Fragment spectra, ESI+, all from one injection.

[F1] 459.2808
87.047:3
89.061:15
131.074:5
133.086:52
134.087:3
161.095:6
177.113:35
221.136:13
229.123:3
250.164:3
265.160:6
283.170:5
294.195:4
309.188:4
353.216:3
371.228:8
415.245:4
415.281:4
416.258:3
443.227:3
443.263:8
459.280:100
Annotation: Level 3: C20H42O11 | [M+H]+ | decaethylene glycol or isomer | OCCOCCOCCOCCOCCOCCOCCOCCOCCOCCO. (Organic oxygen compounds > Organooxygen compounds). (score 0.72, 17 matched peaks). RT = 2.7 min.
Peaks:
m/z 89.061 C4H9O2+
m/z 133.086 C6H13O3+
m/z 177.113 C8H17O4+
m/z 221.136 C10H21O5+
m/z 309.188 C14H29O7+
m/z 353.216 C16H33O8+
m/z 371.228 C16H35O9+ (C4H8O2 lost)
m/z 459.280 precursor

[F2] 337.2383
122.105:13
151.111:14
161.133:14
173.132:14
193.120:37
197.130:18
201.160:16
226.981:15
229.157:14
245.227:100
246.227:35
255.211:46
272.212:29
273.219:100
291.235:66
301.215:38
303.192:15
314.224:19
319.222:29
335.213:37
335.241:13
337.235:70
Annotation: The ion is C20H33O4+. Estimated probability 0.99. RT = 4.8 min.
Peaks:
m/z 151.111 C10H15O+
m/z 161.133 C12H17+
m/z 173.132 C13H17+
m/z 193.120 C12H17O2+
m/z 245.227 C18H29+ (C2H4O4 lost)
m/z 255.211 C19H27+ (CH6O4 lost)
m/z 273.219 C19H29O+ (CH2O2 + H2O lost)
m/z 301.215 C20H29O2+ (2 H2O lost)
m/z 303.192 C19H27O3+ (CH6O lost)
m/z 337.235 precursor

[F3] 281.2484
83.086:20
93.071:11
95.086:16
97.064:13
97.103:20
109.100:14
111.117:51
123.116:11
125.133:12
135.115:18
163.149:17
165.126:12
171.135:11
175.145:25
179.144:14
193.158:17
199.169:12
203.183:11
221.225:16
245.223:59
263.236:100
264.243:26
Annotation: Likely formula C18H32O2 ([M+H]+, ion C18H33O2+). Estimated probability 0.75. RT = 7.4 min.
Peaks:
m/z 83.086 C6H11+
m/z 93.071 C7H9+
m/z 95.086 C7H11+
m/z 97.064 C6H9O+
m/z 97.103 C7H13+
m/z 109.100 C8H13+
m/z 111.117 C8H15+
m/z 123.116 C9H15+
m/z 125.133 C9H17+
m/z 163.149 C12H19+
m/z 165.126 C11H17O+
m/z 179.144 C12H19O+
m/z 193.158 C13H21O+ (C5H12O lost)
m/z 199.169 C12H23O2+ (C6H10 lost)
m/z 221.225 C16H29+ (C2H4O2 lost)
m/z 245.223 C18H29+ (2 H2O lost)
m/z 263.236 C18H31O+ (H2O lost)

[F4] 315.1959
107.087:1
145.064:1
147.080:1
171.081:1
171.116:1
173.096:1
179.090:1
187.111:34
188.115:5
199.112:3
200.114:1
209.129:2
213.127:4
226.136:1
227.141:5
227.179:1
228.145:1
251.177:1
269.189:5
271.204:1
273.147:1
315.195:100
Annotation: Neutral formula C20H26O3 ([M+H]+); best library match 1,4a-dimethyl-9-oxo-7-propan-2-yl-3,4,10,10a-tetrahydro-2H-phenanthrene-1-carboxylic acid, SMILES CC(C)c1ccc2c(c1)C(=O)CC1C(C)(C(=O)O)CCCC21C. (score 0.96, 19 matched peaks). RT = 5.7 min.
Peaks:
m/z 107.087 C8H11+
m/z 145.064 C10H9O+
m/z 147.080 C10H11O+
m/z 171.081 C12H11O+
m/z 173.096 C12H13O+
m/z 187.111 C13H15O+
m/z 199.112 C14H15O+
m/z 213.127 C15H17O+
m/z 227.141 C16H19O+ (C4H8O2 lost)
m/z 227.179 C17H23+ (C3H4O3 lost)
m/z 251.177 C19H23+ (CH2O2 + H2O lost)
m/z 269.189 C19H25O+ (CH2O2 lost)
m/z 271.204 C19H27O+ (CO2 lost)
m/z 273.147 C17H21O3+ (C3H6 lost)
m/z 315.195 precursor

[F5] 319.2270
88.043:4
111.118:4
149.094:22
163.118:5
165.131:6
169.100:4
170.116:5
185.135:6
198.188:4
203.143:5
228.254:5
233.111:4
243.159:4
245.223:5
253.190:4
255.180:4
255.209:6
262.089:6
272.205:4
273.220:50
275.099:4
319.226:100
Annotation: Likely formula C20H30O3 ([M+H]+, ion C20H31O3+). Estimated probability 0.90. RT = 5.3 min.
Peaks:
m/z 111.118 C8H15+
m/z 169.100 C13H13+
m/z 203.143 C14H19O+
m/z 255.209 C19H27+ (CH2O2 + H2O lost)
m/z 273.220 C19H29O+ (CH2O2 lost)
m/z 319.226 precursor
Ranked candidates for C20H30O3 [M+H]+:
Isosteviol, CC12CCC3C(CCC4C(C)(C(=O)O)CCCC34C)(CC1=O)C2: 13%
Steviol, C=C1CC23CCC4C(C)(C(=O)O)CCCC4(C)C2CCC1(O)C3: 4%
something else: 83%

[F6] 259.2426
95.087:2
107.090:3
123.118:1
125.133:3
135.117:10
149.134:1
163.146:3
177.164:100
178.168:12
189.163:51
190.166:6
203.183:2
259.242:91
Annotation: The ion is C19H31+. Estimated probability 1.00. RT = 7.5 min.
Peaks:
m/z 135.117 C10H15+
m/z 177.164 C13H21+ (C6H10 lost)
m/z 189.163 C14H21+ (C5H10 lost)
m/z 259.242 precursor
Ranked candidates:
5alpha-Androstan-3beta-ol, CC12CCCC1C1CCC3CC(O)CCC3(C)C1CC2 as [M+H-H2O]+: 8%
CCCC=CC=C(C)C=CC1=C(C)CCCC1(C)C as [M+H]+: 5%
something else: 87%

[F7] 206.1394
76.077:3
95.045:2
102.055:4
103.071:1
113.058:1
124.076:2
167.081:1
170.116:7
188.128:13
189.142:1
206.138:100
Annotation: Formula C9H19NO4, ion [M+H]+. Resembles Dexpanthenol (CC(C)(CO)C(O)C(=O)NCCCO) but not peak for peak; possibly an isomer. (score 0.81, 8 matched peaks). RT = 8.6 min.
Peaks:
m/z 76.077 C3H10NO+
m/z 102.055 C4H8NO2+
m/z 113.058 C6H9O2+ (C3H11NO2 lost)
m/z 124.076 C7H10NO+ (C2H10O3 lost)
m/z 170.116 C9H16NO2+ (2 H2O lost)
m/z 188.128 C9H18NO3+ (H2O lost)
m/z 206.138 precursor

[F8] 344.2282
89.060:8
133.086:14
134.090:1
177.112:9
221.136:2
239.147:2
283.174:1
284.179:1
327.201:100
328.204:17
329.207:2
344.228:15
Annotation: heptaethylene glycol, OCCOCCOCCOCCOCCOCCOCCO; C14H30O8, [M+NH4]+. No standard was run. Class: Organooxygen compounds. Estimated probability 0.97. RT = 2.3 min.
Peaks:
m/z 89.060 C4H9O2+
m/z 133.086 C6H13O3+
m/z 177.112 C8H17O4+
m/z 327.201 C14H31O8+ (NH3 lost)
m/z 344.228 precursor
Ranked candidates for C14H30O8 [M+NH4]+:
heptaethylene glycol, OCCOCCOCCOCCOCCOCCOCCO: 97%
something else: 3%

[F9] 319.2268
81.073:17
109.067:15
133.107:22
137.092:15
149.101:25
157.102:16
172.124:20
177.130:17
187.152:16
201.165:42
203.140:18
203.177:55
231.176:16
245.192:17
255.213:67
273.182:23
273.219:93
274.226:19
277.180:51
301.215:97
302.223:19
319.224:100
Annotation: The ion is C20H31O3+. Estimated probability 0.98. RT = 4.3 min.
Peaks:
m/z 157.102 C12H13+
m/z 201.165 C15H21+
m/z 203.177 C15H23+
m/z 231.176 C16H23O+ (C4H8O2 lost)
m/z 245.192 C17H25O+ (C3H6O2 lost)
m/z 255.213 C19H27+ (CH2O2 + H2O lost)
m/z 273.182 C18H25O2+ (C2H6O lost)
m/z 273.219 C19H29O+ (CH2O2 lost)
m/z 277.180 C17H25O3+ (C3H6 lost)
m/z 301.215 C20H29O2+ (H2O lost)
m/z 319.224 precursor

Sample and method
Source: Homo sapiens
Mass spectrometer: maXis
Study design: Skin swab extracts from human subjects, including lesions, were analysed by LC-MS/MS for untargeted metabolomics. Swabs were arranged on two plates, with blanks, pooled QCs, saline and lotion controls.
Preparation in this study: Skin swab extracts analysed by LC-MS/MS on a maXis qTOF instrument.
Material: skin swab extract
Study: skin swabs
Keywords: skin swabs, lesions
Repository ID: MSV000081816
